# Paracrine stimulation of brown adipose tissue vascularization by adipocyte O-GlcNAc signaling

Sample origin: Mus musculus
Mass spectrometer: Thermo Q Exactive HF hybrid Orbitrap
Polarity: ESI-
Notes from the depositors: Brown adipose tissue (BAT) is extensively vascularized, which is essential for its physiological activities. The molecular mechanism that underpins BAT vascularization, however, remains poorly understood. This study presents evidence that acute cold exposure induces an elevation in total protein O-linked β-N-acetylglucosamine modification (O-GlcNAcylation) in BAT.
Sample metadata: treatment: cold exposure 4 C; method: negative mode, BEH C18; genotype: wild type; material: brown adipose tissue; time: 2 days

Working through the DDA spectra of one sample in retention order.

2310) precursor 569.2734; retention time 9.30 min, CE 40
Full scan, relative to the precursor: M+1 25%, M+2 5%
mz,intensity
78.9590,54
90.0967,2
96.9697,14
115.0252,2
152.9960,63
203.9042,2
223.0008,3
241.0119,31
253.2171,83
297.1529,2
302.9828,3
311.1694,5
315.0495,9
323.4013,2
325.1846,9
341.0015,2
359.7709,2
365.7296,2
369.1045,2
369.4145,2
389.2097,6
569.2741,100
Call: Lipid: LPI 16:1 (C25H47O12P, [M-H]-). Double-bond position and branching are not determined.
Annotated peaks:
- 78.9590 = O3P-
- 96.9697 = H2O4P-
- 152.9960 = C3H6O5P-
- 241.0119 = C6H10O8P-
- 253.2171 = C16H29O2-
- 315.0495 = C9H16O10P-
- 389.2097 = C19H34O6P-
- 569.2741 = C25H46O12P- precursor

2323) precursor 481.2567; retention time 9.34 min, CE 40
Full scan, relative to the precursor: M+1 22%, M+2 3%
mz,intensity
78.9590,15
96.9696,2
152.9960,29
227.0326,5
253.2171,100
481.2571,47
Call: Level 3: LPG 16:1 | C22H43O9P | [M-H]-. The chain is known only by its carbons and double bonds.
Annotated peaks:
- 78.9590 = O3P-
- 152.9960 = C3H6O5P-
- 227.0326 = C6H12O7P-
- 253.2171 = C16H29O2-
- 481.2571 = C22H42O9P- precursor

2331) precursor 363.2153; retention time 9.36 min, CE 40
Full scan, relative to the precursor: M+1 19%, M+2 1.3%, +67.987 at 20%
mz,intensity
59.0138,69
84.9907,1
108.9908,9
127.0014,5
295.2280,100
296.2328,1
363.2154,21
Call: The ion is C19H32NaO5-. This ion alone may not settle the call.
Annotated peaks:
- 59.0138 = C2H3O2-
- 108.9908 = C3H2NaO3-
- 127.0014 = C3H4NaO4-
- 295.2280 = C18H31O3-
- 363.2154 = C19H32NaO5- precursor

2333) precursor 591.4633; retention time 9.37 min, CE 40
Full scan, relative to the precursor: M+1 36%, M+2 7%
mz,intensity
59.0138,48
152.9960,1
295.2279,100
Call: The ion is C36H63O6-.
Annotated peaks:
- 59.0138 = C2H3O2-
- 295.2279 = C18H31O3-

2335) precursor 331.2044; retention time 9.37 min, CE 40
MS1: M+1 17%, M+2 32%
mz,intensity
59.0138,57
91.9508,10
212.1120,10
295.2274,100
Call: The ion is C18H32ClO3-.
Annotated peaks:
- 59.0138 = C2H3O2-
- 295.2274 = C18H31O3-

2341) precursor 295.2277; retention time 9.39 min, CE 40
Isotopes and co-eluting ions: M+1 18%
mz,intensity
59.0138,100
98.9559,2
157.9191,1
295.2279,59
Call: C18H31O3-; most likely C18H32O3 as [M-H]-. No structure assigned. Likely class: Fatty Acyls.
Annotated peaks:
- 59.0138 = C2H3O2-
- 295.2279 = C18H31O3- precursor

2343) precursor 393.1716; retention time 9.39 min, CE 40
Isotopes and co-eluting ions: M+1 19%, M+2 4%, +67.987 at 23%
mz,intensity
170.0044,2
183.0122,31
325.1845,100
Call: C19H30NaO5S-; most likely C18H30O3S as [M-H+HCOONa]-. No structure assigned. Likely class: Benzene and substituted derivatives. This ion alone may not settle the call.
Annotated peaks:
- 183.0122 = C8H7O3S-
- 325.1845 = C18H29O3S-

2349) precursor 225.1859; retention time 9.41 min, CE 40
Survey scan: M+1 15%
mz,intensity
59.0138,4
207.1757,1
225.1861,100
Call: C14H25O2-; most likely C14H26O2 as [M-H]-. No structure assigned.
Annotated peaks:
- 59.0138 = C2H3O2-
- 207.1757 = C14H23O-
- 225.1861 = C14H25O2- precursor
